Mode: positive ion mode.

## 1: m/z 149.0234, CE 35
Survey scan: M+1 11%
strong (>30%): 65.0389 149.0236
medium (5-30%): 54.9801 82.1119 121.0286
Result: Ion formula C8H5O3+; adduct and structure open. Estimated probability 1.00. Retention 17.9 min.
Fragment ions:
m/z 65.0389 C5H5+
m/z 121.0286 C7H5O2+
m/z 149.0236 precursor

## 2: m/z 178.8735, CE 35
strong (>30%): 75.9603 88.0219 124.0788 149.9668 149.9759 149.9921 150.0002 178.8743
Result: No confident match or formula. Retention 17.9 min.

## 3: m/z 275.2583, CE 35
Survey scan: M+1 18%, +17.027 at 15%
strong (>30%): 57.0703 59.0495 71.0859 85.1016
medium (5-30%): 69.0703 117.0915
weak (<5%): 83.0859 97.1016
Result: Likely formula C16H34O3 ([M+H]+, ion C16H35O3+). Estimated probability 0.99. Retention 17.9 min.
Chance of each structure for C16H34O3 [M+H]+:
1-(1-decoxypropan-2-yloxy)propan-2-ol, CCCCCCCCCCOCC(C)OCC(C)O, p=11%
CC(C)CCCC(C)CCOCC(C)OCC(C)O (in silico), p=8%
something else, p=81%
Fragment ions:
m/z 57.0703 C4H9+
m/z 59.0495 C3H7O+
m/z 69.0703 C5H9+
m/z 71.0859 C5H11+
m/z 83.0859 C6H11+
m/z 85.1016 C6H13+
m/z 117.0915 C6H13O2+

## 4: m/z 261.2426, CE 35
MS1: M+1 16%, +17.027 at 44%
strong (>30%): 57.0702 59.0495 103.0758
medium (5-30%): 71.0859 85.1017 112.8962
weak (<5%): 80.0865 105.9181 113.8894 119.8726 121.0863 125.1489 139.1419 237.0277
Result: Likely formula C15H32O3 ([M+H]+, ion C15H33O3+). Likely class: Organooxygen compounds. Estimated probability 0.97. Retention 17.9 min.
Chance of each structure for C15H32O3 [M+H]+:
1-[2-(2-methoxyethoxy)ethoxy]decane, CCCCCCCCCCOCCOCCOC, p=45%
something else, p=55%
Fragment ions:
m/z 57.0702 C4H9+
m/z 59.0495 C3H7O+
m/z 71.0859 C5H11+
m/z 85.1017 C6H13+
m/z 103.0758 C5H11O2+

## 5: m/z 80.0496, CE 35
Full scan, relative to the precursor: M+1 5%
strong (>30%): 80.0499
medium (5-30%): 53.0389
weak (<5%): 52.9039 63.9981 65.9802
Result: Ion formula C5H6N+; adduct and structure open. Possibly formed in the source. Estimated probability 1.00. Retention 17.9 min.
Fragment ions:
m/z 53.0389 C4H5+
m/z 80.0499 precursor

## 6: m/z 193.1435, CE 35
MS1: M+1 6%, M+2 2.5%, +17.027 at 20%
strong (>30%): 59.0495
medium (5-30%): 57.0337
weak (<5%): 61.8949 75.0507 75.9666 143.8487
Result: Ion formula C9H21O4+; adduct and structure open. Estimated probability 0.93. Retention 17.9 min.
Chance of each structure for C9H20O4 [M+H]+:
2-[2-(2-hydroxypropoxy)propoxy]propan-1-ol, CC(O)COC(C)COC(C)CO, p=26%
3-[3-(3-hydroxypropoxy)propoxy]propan-1-ol, OCCCOCCCOCCCO, p=12%
CC(CO)OCCCOCCCO (in silico), p=3%
something else, p=59%
Fragment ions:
m/z 57.0337 C3H5O+
m/z 59.0495 C3H7O+

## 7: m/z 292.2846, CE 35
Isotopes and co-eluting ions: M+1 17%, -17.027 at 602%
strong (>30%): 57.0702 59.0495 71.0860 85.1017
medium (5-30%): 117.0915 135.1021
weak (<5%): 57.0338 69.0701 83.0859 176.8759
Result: Likely formula C16H34O3 ([M+NH4]+, ion C16H38NO3+). Estimated probability 0.95. Retention 17.9 min.
Fragment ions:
m/z 57.0702 C4H9+
m/z 59.0495 C3H7O+
m/z 71.0860 C5H11+
m/z 85.1017 C6H13+
m/z 117.0915 C6H13O2+
m/z 135.1021 C6H15O3+

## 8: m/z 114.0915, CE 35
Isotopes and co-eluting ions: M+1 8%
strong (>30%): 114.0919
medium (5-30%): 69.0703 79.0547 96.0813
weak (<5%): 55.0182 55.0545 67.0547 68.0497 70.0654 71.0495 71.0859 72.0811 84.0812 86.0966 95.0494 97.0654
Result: Ion formula C6H12NO+; adduct and structure open. Estimated probability 1.00. Retention 18.0 min.
Fragment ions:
m/z 55.0182 C3H3O+
m/z 55.0545 C4H7+
m/z 67.0547 C5H7+
m/z 68.0497 C4H6N+
m/z 69.0703 C5H9+
m/z 70.0654 C4H8N+
m/z 71.0495 C4H7O+
m/z 71.0859 C5H11+
m/z 72.0811 C4H10N+
m/z 79.0547 C6H7+
m/z 84.0812 C5H10N+
m/z 86.0966 C5H12N+
m/z 96.0813 C6H10N+
m/z 97.0654 C6H9O+
m/z 114.0919 precursor

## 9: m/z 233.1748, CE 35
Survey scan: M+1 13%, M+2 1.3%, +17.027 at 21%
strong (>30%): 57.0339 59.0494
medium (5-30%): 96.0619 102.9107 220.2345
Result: Ion formula C12H25O4+; adduct and structure open. Estimated probability 0.97. Retention 18.0 min.
Chance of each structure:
CC=COCC(C)OCC(C)OCC(C)O as [M+H]+, p=5%
Tetrapropylene glycol, CC(O)COC(C)COC(C)COC(C)CO as [M+H-H2O]+, p=5%
CC=COC(C)COCC(C)OCC(C)O as [M+H]+ (in silico), p=4%
3-[3-(3-prop-2-enoxypropoxy)propoxy]propan-1-ol, C=CCOCCCOCCCOCCCO as [M+H]+, p=4%
something else, p=82%
Fragment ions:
m/z 57.0339 C3H5O+
m/z 59.0494 C3H7O+

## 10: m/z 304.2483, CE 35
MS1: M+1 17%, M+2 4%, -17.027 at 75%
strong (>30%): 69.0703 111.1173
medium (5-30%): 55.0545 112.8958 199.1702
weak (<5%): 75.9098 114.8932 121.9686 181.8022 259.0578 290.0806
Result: [M+NH4]+ of C16H30O4: 2,2,4-Trimethyl-1,3-pentadienol diisobutyrate, CC(C)C(=O)OCC(C)(C)C(OC(=O)C(C)C)C(C)C. Likely class: Carboxylic acids and derivatives. Estimated probability 0.91. Retention 18.0 min.
Chance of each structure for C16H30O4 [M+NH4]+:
2,2,4-Trimethyl-1,3-pentadienol diisobutyrate, CC(C)C(=O)OCC(C)(C)C(OC(=O)C(C)C)C(C)C, p=91%
something else, p=9%
Fragment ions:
m/z 55.0545 C4H7+
m/z 69.0703 C5H9+
m/z 111.1173 C8H15+
m/z 199.1702 C12H23O2+

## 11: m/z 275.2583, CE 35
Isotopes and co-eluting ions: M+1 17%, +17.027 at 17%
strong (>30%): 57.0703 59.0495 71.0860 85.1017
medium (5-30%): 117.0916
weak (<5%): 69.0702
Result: Likely formula C16H34O3 ([M+H]+, ion C16H35O3+). Estimated probability 0.99. Retention 18.0 min.
Chance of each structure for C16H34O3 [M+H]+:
1-(1-decoxypropan-2-yloxy)propan-2-ol, CCCCCCCCCCOCC(C)OCC(C)O, p=11%
CC(C)CCCC(C)CCOCC(C)OCC(C)O (in silico), p=8%
something else, p=81%
Fragment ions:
m/z 57.0703 C4H9+
m/z 59.0495 C3H7O+
m/z 69.0702 C5H9+
m/z 71.0860 C5H11+
m/z 85.1017 C6H13+
m/z 117.0916 C6H13O2+

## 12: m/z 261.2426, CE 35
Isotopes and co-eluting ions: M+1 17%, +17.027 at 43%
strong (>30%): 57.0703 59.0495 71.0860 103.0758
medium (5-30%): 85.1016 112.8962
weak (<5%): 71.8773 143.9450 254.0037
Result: Likely formula C15H32O3 ([M+H]+, ion C15H33O3+). Likely class: Organooxygen compounds. Estimated probability 0.97. Retention 18.0 min.
Chance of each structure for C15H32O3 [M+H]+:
1-[2-(2-methoxyethoxy)ethoxy]decane, CCCCCCCCCCOCCOCCOC, p=45%
something else, p=55%
Fragment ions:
m/z 57.0703 C4H9+
m/z 59.0495 C3H7O+
m/z 71.0860 C5H11+
m/z 85.1016 C6H13+
m/z 103.0758 C5H11O2+

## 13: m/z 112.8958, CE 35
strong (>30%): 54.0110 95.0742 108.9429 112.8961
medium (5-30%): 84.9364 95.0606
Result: Unknown. Retention 18.0 min.

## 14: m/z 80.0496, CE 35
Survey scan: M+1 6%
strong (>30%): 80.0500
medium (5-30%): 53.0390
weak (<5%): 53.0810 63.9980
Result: Ion formula C5H6N+; adduct and structure open. Possibly formed in the source. Estimated probability 0.98. Retention 18.0 min.
Fragment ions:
m/z 53.0390 C4H5+
m/z 80.0500 precursor

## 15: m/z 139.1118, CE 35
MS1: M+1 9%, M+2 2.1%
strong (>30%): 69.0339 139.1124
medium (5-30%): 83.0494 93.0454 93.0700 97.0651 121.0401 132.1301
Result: Ion formula C9H15O+; adduct and structure open. Estimated probability 0.99. Retention 18.0 min.
Fragment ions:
m/z 69.0339 C4H5O+
m/z 83.0494 C5H7O+
m/z 93.0700 C7H9+
m/z 97.0651 C6H9O+
m/z 139.1124 precursor

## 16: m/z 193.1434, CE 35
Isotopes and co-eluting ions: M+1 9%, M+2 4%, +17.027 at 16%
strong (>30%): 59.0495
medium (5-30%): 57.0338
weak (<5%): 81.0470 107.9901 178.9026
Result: Likely formula C9H20O4 ([M+H]+, ion C9H21O4+). Likely class: Organooxygen compounds. Estimated probability 0.98. Retention 18.0 min.
Chance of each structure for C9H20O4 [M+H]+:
2-[2-(2-hydroxypropoxy)propoxy]propan-1-ol, CC(O)COC(C)COC(C)CO, p=15%
3-[3-(3-hydroxypropoxy)propoxy]propan-1-ol, OCCCOCCCOCCCO, p=10%
1-[2-(2-hydroxypropoxy)propoxy]propan-2-ol, CC(O)COCC(C)OCC(C)O, p=3%
something else, p=72%
Fragment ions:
m/z 57.0338 C3H5O+
m/z 59.0495 C3H7O+

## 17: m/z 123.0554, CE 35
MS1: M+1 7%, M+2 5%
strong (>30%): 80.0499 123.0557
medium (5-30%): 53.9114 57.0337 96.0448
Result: Likely formula C6H6N2O ([M+H]+, ion C6H7N2O+). Estimated probability 0.96. Retention 18.0 min.
Chance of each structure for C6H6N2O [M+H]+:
Nicotinamide, NC(=O)c1cccnc1, p=30%
Isonicotinamide, NC(=O)c1ccncc1, p=30%
something else, p=40%
Fragment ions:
m/z 57.0337 C3H5O+
m/z 80.0499 C5H6N+
m/z 96.0448 C5H6NO+
m/z 123.0557 precursor

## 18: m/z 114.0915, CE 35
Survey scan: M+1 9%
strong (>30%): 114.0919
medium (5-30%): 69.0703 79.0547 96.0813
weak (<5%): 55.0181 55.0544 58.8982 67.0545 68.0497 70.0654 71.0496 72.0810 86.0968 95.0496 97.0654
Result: Ion formula C6H12NO+; adduct and structure open. Estimated probability 1.00. Retention 18.0 min.
Fragment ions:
m/z 55.0181 C3H3O+
m/z 55.0544 C4H7+
m/z 67.0545 C5H7+
m/z 68.0497 C4H6N+
m/z 69.0703 C5H9+
m/z 70.0654 C4H8N+
m/z 72.0810 C4H10N+
m/z 79.0547 C6H7+
m/z 86.0968 C5H12N+
m/z 96.0813 C6H10N+
m/z 97.0654 C6H9O+
m/z 114.0919 precursor

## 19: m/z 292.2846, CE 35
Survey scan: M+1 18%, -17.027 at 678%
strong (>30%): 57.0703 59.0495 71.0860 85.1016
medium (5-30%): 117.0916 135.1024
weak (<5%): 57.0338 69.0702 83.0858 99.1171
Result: Likely formula C16H34O3 ([M+NH4]+, ion C16H38NO3+). Estimated probability 0.95. Retention 18.0 min.
Fragment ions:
m/z 57.0703 C4H9+
m/z 59.0495 C3H7O+
m/z 71.0860 C5H11+
m/z 85.1016 C6H13+
m/z 117.0916 C6H13O2+
m/z 135.1024 C6H15O3+

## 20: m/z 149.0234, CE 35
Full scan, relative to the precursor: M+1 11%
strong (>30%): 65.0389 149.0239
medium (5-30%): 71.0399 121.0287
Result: Ion formula C8H5O3+; adduct and structure open. Estimated probability 1.00. Retention 18.1 min.
Fragment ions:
m/z 65.0389 C5H5+
m/z 121.0287 C7H5O2+
m/z 149.0239 precursor

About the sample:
Species: Vibrio cholerae
Acquired on: Thermo Fusion Orbitrap
Method: hilic pos
Strain: N16961 background
Material: bacterial cells
Dataset: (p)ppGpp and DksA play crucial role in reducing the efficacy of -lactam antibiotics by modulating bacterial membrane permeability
